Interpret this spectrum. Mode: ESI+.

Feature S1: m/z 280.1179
194.1174 18 C11H16NO2+ loss of C3H2O3
202.0861 33 C12H12NO2+ loss of C2H6O3
220.0607 25 C11H10NO4+ loss of C3H8O
230.0811 46 C13H12NO3+ loss of CH6O2
234.1123 19 C13H16NO3+ loss of CH2O2
248.0913 80 C13H14NO4+ loss of CH4O
249.0950 25
262.1074 80 C14H16NO4+ loss of H2O
262.1439 22
280.1193 100 precursor
Annotation: The ion is C14H18NO5+. Estimated probability 1.00. Elutes at 3.4 min.

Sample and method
Source given for the study: environmental samples
MS platform: Q Exactive
Material: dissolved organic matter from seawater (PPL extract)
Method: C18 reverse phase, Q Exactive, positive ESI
Extract: solid phase extraction (PPL), methanol
Title: Lab ETNP 2017 and 2018
